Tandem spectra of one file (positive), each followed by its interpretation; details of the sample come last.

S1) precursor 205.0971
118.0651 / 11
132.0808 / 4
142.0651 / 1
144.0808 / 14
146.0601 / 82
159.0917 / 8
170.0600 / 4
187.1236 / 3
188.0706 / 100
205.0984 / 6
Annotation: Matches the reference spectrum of Tryptophan. Formula C11H12N2O2, ion [M+H]+, structure NC(Cc1c[nH]c2ccccc12)C(=O)O. Could also be O=C(O)CNCc1c[nH]c2ccccc12. Eluted at 2.7 min.
Peak assignments: 205.0984 C11H13N2O2+ (precursor) | 188.0706 C11H10NO2+ loss of NH3 | 170.0600 C11H8NO+ loss of H2O + NH3 | 159.0917 C10H11N2+ loss of CH2O2 | 146.0601 C9H8NO+ loss of C2H5NO | 144.0808 C10H10N+ loss of CH3NO2 | 142.0651 C10H8N+ loss of CH5NO2 | 132.0808 C9H10N+ loss of C2H3NO2 | 118.0651 C8H8N+ loss of C3H5NO2

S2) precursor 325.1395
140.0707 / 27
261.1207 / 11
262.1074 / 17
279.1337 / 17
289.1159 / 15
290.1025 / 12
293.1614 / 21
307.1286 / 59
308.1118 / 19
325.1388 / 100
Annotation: Ion formula C15H21N2O6+; adduct and structure open. Eluted at 2.7 min.
Peak assignments: 325.1388 C15H21N2O6+ (precursor) | 307.1286 C15H19N2O5+ loss of H2O | 290.1025 C15H16NO5+ loss of H2O + NH3 | 279.1337 C14H19N2O4+ loss of CH2O2 | 262.1074 C14H16NO4+ loss of CH5NO2 | 140.0707 C7H10NO2+ loss of C8H11NO4

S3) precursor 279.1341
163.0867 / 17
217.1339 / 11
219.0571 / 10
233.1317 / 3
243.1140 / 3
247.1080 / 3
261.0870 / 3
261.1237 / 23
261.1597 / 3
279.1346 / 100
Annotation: Ion formula C14H19N2O4+; adduct and structure open. Eluted at 2.7 min.
Peak assignments: 279.1346 C14H19N2O4+ (precursor) | 261.1237 C14H17N2O3+ loss of H2O | 247.1080 C13H15N2O3+ loss of CH4O | 217.1339 C13H17N2O+ loss of CH2O3 | 163.0867 C9H11N2O+ loss of C5H8O3

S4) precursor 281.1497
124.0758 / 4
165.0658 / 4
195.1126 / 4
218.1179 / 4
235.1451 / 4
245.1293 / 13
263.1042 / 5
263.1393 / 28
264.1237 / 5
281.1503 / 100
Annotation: Best ion formula, uncertain: C14H21N2O4+. Eluted at 2.7 min.
Peak assignments: 281.1503 C14H21N2O4+ (precursor) | 264.1237 C14H18NO4+ loss of NH3 | 263.1393 C14H19N2O3+ loss of H2O | 245.1293 C14H17N2O2+ loss of 2 H2O | 235.1451 C13H19N2O2+ loss of CH2O2 | 218.1179 C13H16NO2+ loss of CH5NO2 | 195.1126 C10H15N2O2+ loss of C4H6O2 | 165.0658 C8H9N2O2+ loss of C6H12O2 | 124.0758 C7H10NO+ loss of C7H11NO3

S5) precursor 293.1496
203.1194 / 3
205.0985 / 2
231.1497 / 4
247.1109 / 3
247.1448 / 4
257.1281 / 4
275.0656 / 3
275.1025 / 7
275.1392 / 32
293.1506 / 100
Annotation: Ion formula C15H21N2O4+; adduct and structure open. May be an in-source fragment. Eluted at 2.7 min.
Peak assignments: 293.1506 C15H21N2O4+ (precursor) | 275.1392 C15H19N2O3+ loss of H2O | 257.1281 C15H17N2O2+ loss of 2 H2O | 247.1448 C14H19N2O2+ loss of CH2O2 | 231.1497 C14H19N2O+ loss of CH2O3

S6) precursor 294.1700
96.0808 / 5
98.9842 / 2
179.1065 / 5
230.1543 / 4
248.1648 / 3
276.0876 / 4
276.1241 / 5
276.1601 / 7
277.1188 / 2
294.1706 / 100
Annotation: Ion formula C16H24NO4+; adduct and structure open. Eluted at 2.7 min.
Peak assignments: 294.1706 C16H24NO4+ (precursor) | 276.1601 C16H22NO3+ loss of H2O | 248.1648 C15H22NO2+ loss of CH2O2 | 230.1543 C15H20NO+ loss of CH2O2 + H2O | 179.1065 C11H15O2+ loss of C5H9NO2 | 96.0808 C6H10N+ loss of C10H14O4

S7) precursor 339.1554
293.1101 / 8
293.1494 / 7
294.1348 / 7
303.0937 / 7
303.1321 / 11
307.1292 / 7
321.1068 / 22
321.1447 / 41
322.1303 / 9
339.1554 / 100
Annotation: Ion formula C16H23N2O6+; adduct and structure open. Eluted at 2.8 min.
Candidates for C16H22N2O6 [M+H]+, with the chance of each: Pyriferine b, C=C1CCC(OC)C(=O)C1=C(O)C1(C)NC(=O)CCC(N)C(=O)O1, p=13% | none of these, p=87%
Peak assignments: 339.1554 C16H23N2O6+ (precursor) | 321.1447 C16H21N2O5+ loss of H2O | 307.1292 C15H19N2O5+ loss of CH4O | 294.1348 C15H20NO5+ loss of CH3NO | 293.1494 C15H21N2O4+ loss of CH2O2

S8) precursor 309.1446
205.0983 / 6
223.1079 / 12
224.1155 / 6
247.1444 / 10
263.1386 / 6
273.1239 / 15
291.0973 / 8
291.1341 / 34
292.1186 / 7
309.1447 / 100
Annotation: Ion formula C15H21N2O5+; adduct and structure open. Eluted at 2.8 min.
Peak assignments: 309.1447 C15H21N2O5+ (precursor) | 292.1186 C15H18NO5+ loss of NH3 | 291.1341 C15H19N2O4+ loss of H2O | 273.1239 C15H17N2O3+ loss of 2 H2O | 263.1386 C14H19N2O3+ loss of CH2O2 | 247.1444 C14H19N2O2+ loss of CH2O3 | 224.1155 C11H16N2O3+• | 223.1079 C11H15N2O3+ loss of C4H6O2

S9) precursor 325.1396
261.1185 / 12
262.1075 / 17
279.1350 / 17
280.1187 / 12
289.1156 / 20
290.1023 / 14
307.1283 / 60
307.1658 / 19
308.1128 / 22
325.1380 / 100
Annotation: Ion formula C15H21N2O6+; adduct and structure open. Eluted at 2.8 min.
Peak assignments: 325.1380 C15H21N2O6+ (precursor) | 308.1128 C15H18NO6+ loss of NH3 | 307.1283 C15H19N2O5+ loss of H2O | 290.1023 C15H16NO5+ loss of H2O + NH3 | 280.1187 C14H18NO5+ loss of CH3NO | 279.1350 C14H19N2O4+ loss of CH2O2 | 262.1075 C14H16NO4+ loss of CH5NO2

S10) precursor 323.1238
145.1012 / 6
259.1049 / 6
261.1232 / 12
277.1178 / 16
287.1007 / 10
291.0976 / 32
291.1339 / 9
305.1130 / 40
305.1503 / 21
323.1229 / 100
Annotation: Ion formula C15H19N2O6+; adduct and structure open. Eluted at 2.8 min.
Peak assignments: 323.1229 C15H19N2O6+ (precursor) | 305.1130 C15H17N2O5+ loss of H2O | 291.0976 C14H15N2O5+ loss of CH4O | 277.1178 C14H17N2O4+ loss of CH2O2 | 261.1232 C14H17N2O3+ loss of CH2O3 | 259.1049 C11H17NO6+•

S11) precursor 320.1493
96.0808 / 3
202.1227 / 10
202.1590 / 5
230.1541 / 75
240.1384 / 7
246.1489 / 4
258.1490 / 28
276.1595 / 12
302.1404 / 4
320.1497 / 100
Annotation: Ion formula C17H22NO5+; adduct and structure open. Eluted at 2.8 min.
Peak assignments: 320.1497 C17H22NO5+ (precursor) | 276.1595 C16H22NO3+ loss of CO2 | 258.1490 C16H20NO2+ loss of CH2O3 | 246.1489 C15H20NO2+ loss of C2H2O3 | 240.1384 C16H18NO+ loss of CH4O4 | 230.1541 C15H20NO+ loss of C2H2O4 | 202.1590 C14H20N+ loss of C3H2O5 | 202.1227 C13H16NO+ loss of C4H6O4 | 96.0808 C6H10N+

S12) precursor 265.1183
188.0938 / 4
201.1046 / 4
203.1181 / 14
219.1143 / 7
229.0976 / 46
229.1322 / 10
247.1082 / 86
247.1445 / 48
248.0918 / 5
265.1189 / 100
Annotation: Ion formula C13H17N2O4+; adduct and structure open. Eluted at 2.8 min.
Peak assignments: 265.1189 C13H17N2O4+ (precursor) | 248.0918 C13H14NO4+ loss of NH3 | 247.1082 C13H15N2O3+ loss of H2O | 229.0976 C13H13N2O2+ loss of 2 H2O | 203.1181 C12H15N2O+ loss of CH2O3

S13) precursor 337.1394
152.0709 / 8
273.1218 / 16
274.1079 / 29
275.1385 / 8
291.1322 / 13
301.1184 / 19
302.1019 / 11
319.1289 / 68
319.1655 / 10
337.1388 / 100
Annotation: Ion formula C16H21N2O6+; adduct and structure open. Eluted at 2.9 min.
Peak assignments: 337.1388 C16H21N2O6+ (precursor) | 319.1289 C16H19N2O5+ loss of H2O | 302.1019 C16H16NO5+ loss of H2O + NH3 | 301.1184 C16H17N2O4+ loss of 2 H2O | 275.1385 C15H19N2O3+ loss of CH2O3 | 274.1079 C15H16NO4+ loss of CH5NO2 | 273.1218 C12H19NO6+• | 152.0709 C8H10NO2+ loss of C8H11NO4

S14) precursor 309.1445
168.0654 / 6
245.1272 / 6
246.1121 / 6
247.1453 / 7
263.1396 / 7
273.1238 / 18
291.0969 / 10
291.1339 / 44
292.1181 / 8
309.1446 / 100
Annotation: Ion formula C15H21N2O5+; adduct and structure open. Eluted at 2.9 min.
Peak assignments: 309.1446 C15H21N2O5+ (precursor) | 292.1181 C15H18NO5+ loss of NH3 | 291.1339 C15H19N2O4+ loss of H2O | 273.1238 C15H17N2O3+ loss of 2 H2O | 263.1396 C14H19N2O3+ loss of CH2O2 | 246.1121 C14H16NO3+ loss of CH5NO2 | 168.0654 C8H10NO3+ loss of C7H11NO2

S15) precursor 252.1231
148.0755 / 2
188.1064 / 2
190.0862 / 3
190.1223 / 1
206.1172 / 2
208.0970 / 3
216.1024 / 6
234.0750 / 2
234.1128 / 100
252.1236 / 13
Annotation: Ion C13H18NO4+, likely [M+H]+ of C13H17NO4; structure open. Eluted at 2.9 min.
Peak assignments: 252.1236 C13H18NO4+ (precursor) | 234.1128 C13H16NO3+ loss of H2O | 216.1024 C13H14NO2+ loss of 2 H2O

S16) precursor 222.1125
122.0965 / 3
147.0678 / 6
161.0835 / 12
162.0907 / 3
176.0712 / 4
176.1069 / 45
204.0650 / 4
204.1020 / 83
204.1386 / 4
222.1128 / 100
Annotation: Ion C12H16NO3+, likely [M+H]+ of C12H15NO3; structure open. Eluted at 2.9 min.
Peak assignments: 222.1128 C12H16NO3+ (precursor) | 204.1020 C12H14NO2+ loss of H2O | 176.1069 C11H14NO+ loss of CH2O2 | 176.0712 C10H10NO2+ loss of C2H6O | 161.0835 C10H11NO+•

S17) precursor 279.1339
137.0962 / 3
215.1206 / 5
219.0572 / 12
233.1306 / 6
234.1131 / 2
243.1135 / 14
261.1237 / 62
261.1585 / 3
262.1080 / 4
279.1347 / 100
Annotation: Ion formula C14H19N2O4+; adduct and structure open. Eluted at 2.9 min.
Peak assignments: 279.1347 C14H19N2O4+ (precursor) | 262.1080 C14H16NO4+ loss of NH3 | 261.1237 C14H17N2O3+ loss of H2O | 243.1135 C14H15N2O2+ loss of 2 H2O | 137.0962 C9H13O+ loss of C5H6N2O3

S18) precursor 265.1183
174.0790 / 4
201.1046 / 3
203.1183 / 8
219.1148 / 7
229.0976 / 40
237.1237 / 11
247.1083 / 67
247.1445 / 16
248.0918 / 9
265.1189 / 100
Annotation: Ion formula C13H17N2O4+; adduct and structure open. Eluted at 2.9 min.
Peak assignments: 265.1189 C13H17N2O4+ (precursor) | 248.0918 C13H14NO4+ loss of NH3 | 247.1083 C13H15N2O3+ loss of H2O | 237.1237 C12H17N2O3+ loss of CO | 229.0976 C13H13N2O2+ loss of 2 H2O | 203.1183 C12H15N2O+ loss of CH2O3

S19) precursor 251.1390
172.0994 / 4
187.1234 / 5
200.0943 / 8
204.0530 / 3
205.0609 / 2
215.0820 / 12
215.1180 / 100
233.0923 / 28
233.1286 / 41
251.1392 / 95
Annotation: Best ion formula, uncertain: C13H19N2O3+. Eluted at 2.9 min.
Candidates for C13H18N2O3 [M+H]+, with the chance of each: Cladosin C (major tautomer), CC(C)=C1NC(=O)C(C(=N)C=CCC(C)O)=C1O, p=26% | none of these, p=74%
Peak assignments: 251.1392 C13H19N2O3+ (precursor) | 233.1286 C13H17N2O2+ loss of H2O | 215.1180 C13H15N2O+ loss of 2 H2O | 187.1234 C12H15N2+ loss of CH2O2 + H2O

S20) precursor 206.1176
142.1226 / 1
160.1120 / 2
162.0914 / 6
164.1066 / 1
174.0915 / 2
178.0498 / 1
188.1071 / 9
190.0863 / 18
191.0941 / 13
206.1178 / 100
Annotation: Ion formula C12H16NO2+; adduct and structure open. Eluted at 3.0 min.
Peak assignments: 206.1178 C12H16NO2+ (precursor) | 191.0941 C11H13NO2+• | 190.0863 C11H12NO2+ loss of CH4 | 188.1071 C12H14NO+ loss of H2O | 174.0915 C11H12NO+ loss of CH4O | 164.1066 C10H14NO+ loss of C2H2O | 162.0914 C10H12NO+ loss of C2H4O | 160.1120 C11H14N+ loss of CH2O2

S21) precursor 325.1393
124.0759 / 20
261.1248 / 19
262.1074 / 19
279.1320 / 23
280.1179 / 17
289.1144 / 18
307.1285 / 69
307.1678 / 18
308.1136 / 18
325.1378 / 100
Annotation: Ion formula C15H21N2O6+; adduct and structure open. Eluted at 3.0 min.
Peak assignments: 325.1378 C15H21N2O6+ (precursor) | 308.1136 C15H18NO6+ loss of NH3 | 307.1285 C15H19N2O5+ loss of H2O | 280.1179 C14H18NO5+ loss of CH3NO | 262.1074 C14H16NO4+ loss of CH5NO2 | 124.0759 C7H10NO+

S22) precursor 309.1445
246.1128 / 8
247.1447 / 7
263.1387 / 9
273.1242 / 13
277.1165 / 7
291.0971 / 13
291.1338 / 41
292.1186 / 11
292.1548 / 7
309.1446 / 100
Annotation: Ion formula C15H21N2O5+; adduct and structure open. Eluted at 3.0 min.
Peak assignments: 309.1446 C15H21N2O5+ (precursor) | 292.1186 C15H18NO5+ loss of NH3 | 291.1338 C15H19N2O4+ loss of H2O | 273.1242 C15H17N2O3+ loss of 2 H2O | 263.1387 C14H19N2O3+ loss of CH2O2 | 247.1447 C14H19N2O2+ loss of CH2O3 | 246.1128 C14H16NO3+ loss of CH5NO2

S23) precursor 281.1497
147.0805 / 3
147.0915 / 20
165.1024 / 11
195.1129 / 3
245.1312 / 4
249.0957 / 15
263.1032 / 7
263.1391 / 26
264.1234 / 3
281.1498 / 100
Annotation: Ion formula C14H21N2O4+; adduct and structure open. Eluted at 3.0 min.
Peak assignments: 281.1498 C14H21N2O4+ (precursor) | 264.1234 C14H18NO4+ loss of NH3 | 263.1391 C14H19N2O3+ loss of H2O | 195.1129 C10H15N2O2+ loss of C4H6O2 | 165.1024 C9H13N2O+ loss of C5H8O3 | 147.0915 C9H11N2+ loss of C5H10O4 | 147.0805 C10H11O+ loss of C4H10N2O3

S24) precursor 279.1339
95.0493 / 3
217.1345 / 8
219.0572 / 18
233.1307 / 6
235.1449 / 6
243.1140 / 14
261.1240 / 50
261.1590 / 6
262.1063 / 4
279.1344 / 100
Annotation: Ion formula C14H19N2O4+; adduct and structure open. Eluted at 3.0 min.
Peak assignments: 279.1344 C14H19N2O4+ (precursor) | 261.1240 C14H17N2O3+ loss of H2O | 235.1449 C13H19N2O2+ loss of CO2 | 217.1345 C13H17N2O+ loss of CH2O3 | 95.0493 C6H7O+ loss of C8H12N2O3

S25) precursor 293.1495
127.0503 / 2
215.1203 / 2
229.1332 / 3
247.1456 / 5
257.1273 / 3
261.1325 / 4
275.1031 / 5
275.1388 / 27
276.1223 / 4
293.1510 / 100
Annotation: Ion formula C15H21N2O4+; adduct and structure open. Eluted at 3.0 min.
Peak assignments: 293.1510 C15H21N2O4+ (precursor) | 276.1223 C15H18NO4+ loss of NH3 | 275.1388 C15H19N2O3+ loss of H2O | 229.1332 C14H17N2O+ loss of CH2O2 + H2O | 127.0503 C5H7N2O2+ loss of C10H14O2

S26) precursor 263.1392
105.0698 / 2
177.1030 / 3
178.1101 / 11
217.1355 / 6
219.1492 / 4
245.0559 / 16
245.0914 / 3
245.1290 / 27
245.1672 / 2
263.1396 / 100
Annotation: Ion formula C14H19N2O3+; adduct and structure open. Eluted at 3.1 min.
Peak assignments: 263.1396 C14H19N2O3+ (precursor) | 245.1290 C14H17N2O2+ loss of H2O | 219.1492 C13H19N2O+ loss of CO2 | 178.1101 C10H14N2O+• | 177.1030 C10H13N2O+ loss of C4H6O2 | 105.0698 C8H9+ loss of C6H10N2O3

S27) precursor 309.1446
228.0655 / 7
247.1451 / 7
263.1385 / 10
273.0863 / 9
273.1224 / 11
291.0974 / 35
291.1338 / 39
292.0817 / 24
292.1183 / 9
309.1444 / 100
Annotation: Ion formula C15H21N2O5+; adduct and structure open. Eluted at 3.1 min.
Peak assignments: 309.1444 C15H21N2O5+ (precursor) | 292.1183 C15H18NO5+ loss of NH3 | 291.1338 C15H19N2O4+ loss of H2O | 263.1385 C14H19N2O3+ loss of CH2O2 | 247.1451 C14H19N2O2+ loss of CH2O3 | 228.0655 C13H10NO3+ loss of C2H11NO2

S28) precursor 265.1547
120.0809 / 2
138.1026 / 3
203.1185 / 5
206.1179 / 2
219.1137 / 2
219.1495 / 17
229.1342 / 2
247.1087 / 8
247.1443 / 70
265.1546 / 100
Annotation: Ion C14H21N2O3+, likely [M+H]+ of C14H20N2O3; structure open. Eluted at 3.1 min.
Peak assignments: 265.1546 C14H21N2O3+ (precursor) | 247.1443 C14H19N2O2+ loss of H2O | 219.1495 C13H19N2O+ loss of CH2O2 | 203.1185 C12H15N2O+ loss of C2H6O2

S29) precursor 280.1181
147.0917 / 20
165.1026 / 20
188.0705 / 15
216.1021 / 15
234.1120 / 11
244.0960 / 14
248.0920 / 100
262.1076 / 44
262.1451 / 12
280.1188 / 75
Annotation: Ion formula C14H18NO5+; adduct and structure open. Eluted at 3.1 min.
Peak assignments: 280.1188 C14H18NO5+ (precursor) | 262.1076 C14H16NO4+ loss of H2O | 248.0920 C13H14NO4+ loss of CH4O | 244.0960 C14H14NO3+ loss of 2 H2O | 234.1120 C13H16NO3+ loss of CH2O2 | 216.1021 C13H14NO2+ loss of CH2O2 + H2O | 188.0705 C11H10NO2+ loss of C3H8O3

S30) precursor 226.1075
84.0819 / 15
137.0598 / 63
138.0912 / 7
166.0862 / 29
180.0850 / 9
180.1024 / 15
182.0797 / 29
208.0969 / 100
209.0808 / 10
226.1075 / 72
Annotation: Ion formula C11H16NO4+; adduct and structure open. Eluted at 3.1 min.
Peak assignments: 226.1075 C11H16NO4+ (precursor) | 209.0808 C11H13O4+ loss of NH3 | 208.0969 C11H14NO3+ loss of H2O | 180.1024 C10H14NO2+ loss of CH2O2 | 166.0862 C9H12NO2+ loss of C2H4O2 | 138.0912 C8H12NO+ loss of C3H4O3 | 137.0598 C8H9O2+ loss of C3H7NO2

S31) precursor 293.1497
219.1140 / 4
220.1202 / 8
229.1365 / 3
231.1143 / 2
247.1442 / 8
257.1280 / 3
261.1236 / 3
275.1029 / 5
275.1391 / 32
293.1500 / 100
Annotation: Ion formula C15H21N2O4+; adduct and structure open. Eluted at 3.1 min.
Peak assignments: 293.1500 C15H21N2O4+ (precursor) | 275.1391 C15H19N2O3+ loss of H2O | 261.1236 C14H17N2O3+ loss of CH4O | 257.1280 C15H17N2O2+ loss of 2 H2O | 247.1442 C14H19N2O2+ loss of CH2O2 | 220.1202 C12H16N2O2+•

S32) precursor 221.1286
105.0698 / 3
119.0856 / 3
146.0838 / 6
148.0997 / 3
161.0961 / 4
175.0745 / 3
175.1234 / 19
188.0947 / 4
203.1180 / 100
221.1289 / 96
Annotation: Ion C12H17N2O2+, likely [M+H]+ of C12H16N2O2; structure open. Eluted at 3.1 min.
Peak assignments: 221.1289 C12H17N2O2+ (precursor) | 203.1180 C12H15N2O+ loss of H2O | 175.1234 C11H15N2+ loss of CH2O2

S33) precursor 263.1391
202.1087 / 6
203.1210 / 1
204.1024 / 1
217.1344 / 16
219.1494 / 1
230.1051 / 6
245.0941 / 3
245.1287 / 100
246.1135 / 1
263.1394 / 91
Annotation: Ion formula C14H19N2O3+; adduct and structure open. Eluted at 3.1 min.
Peak assignments: 263.1394 C14H19N2O3+ (precursor) | 245.1287 C14H17N2O2+ loss of H2O | 217.1344 C13H17N2O+ loss of CH2O2

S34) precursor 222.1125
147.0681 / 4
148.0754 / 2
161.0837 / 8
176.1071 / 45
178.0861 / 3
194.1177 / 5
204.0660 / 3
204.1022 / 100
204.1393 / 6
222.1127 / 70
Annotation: Ion formula C12H16NO3+; adduct and structure open. Eluted at 3.2 min.
Peak assignments: 222.1127 C12H16NO3+ (precursor) | 204.1022 C12H14NO2+ loss of H2O | 194.1177 C11H16NO2+ loss of CO | 176.1071 C11H14NO+ loss of CH2O2

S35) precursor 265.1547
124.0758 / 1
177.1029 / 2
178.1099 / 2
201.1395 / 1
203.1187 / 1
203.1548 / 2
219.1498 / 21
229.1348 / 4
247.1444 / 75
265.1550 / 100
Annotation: Ion formula C14H21N2O3+; adduct and structure open. Eluted at 3.2 min.
Peak assignments: 265.1550 C14H21N2O3+ (precursor) | 247.1444 C14H19N2O2+ loss of H2O | 219.1498 C13H19N2O+ loss of CH2O2

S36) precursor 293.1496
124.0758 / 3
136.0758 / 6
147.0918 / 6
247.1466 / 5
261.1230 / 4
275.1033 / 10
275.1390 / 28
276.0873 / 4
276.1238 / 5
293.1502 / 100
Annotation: Ion formula C15H21N2O4+; adduct and structure open. Eluted at 3.2 min.
Peak assignments: 293.1502 C15H21N2O4+ (precursor) | 276.1238 C15H18NO4+ loss of NH3 | 275.1390 C15H19N2O3+ loss of H2O | 261.1230 C14H17N2O3+ loss of CH4O | 147.0918 C9H11N2+ loss of C6H10O4 | 136.0758 C8H10NO+ loss of C7H11NO3 | 124.0758 C7H10NO+ loss of C8H11NO3

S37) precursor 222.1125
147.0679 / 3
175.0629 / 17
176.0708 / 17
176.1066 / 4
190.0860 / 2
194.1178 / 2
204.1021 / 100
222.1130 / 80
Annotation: Ion C12H16NO3+, likely [M+H]+ of C12H15NO3; structure open. Eluted at 3.4 min.
Peak assignments: 222.1130 C12H16NO3+ (precursor) | 204.1021 C12H14NO2+ loss of H2O | 176.1066 C11H14NO+ loss of CH2O2 | 176.0708 C10H10NO2+ loss of C2H6O | 175.0629 C10H9NO2+•

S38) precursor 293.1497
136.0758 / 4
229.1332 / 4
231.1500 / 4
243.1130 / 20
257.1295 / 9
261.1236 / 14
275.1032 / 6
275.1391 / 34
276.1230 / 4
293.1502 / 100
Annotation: Ion formula C15H21N2O4+; adduct and structure open. Eluted at 3.4 min.
Peak assignments: 293.1502 C15H21N2O4+ (precursor) | 276.1230 C15H18NO4+ loss of NH3 | 275.1391 C15H19N2O3+ loss of H2O | 261.1236 C14H17N2O3+ loss of CH4O | 257.1295 C15H17N2O2+ loss of 2 H2O | 243.1130 C14H15N2O2+ loss of CH6O2 | 231.1500 C14H19N2O+ loss of CH2O3 | 229.1332 C14H17N2O+ loss of CH2O2 + H2O | 136.0758 C8H10NO+ loss of C7H11NO3

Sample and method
Source given for the study: environmental samples
Instrument: Q Exactive
Extract: solid phase extraction (PPL), methanol
Material: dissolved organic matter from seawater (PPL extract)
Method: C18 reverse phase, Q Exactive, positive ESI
Dataset: Lab ETNP 2017 and 2018
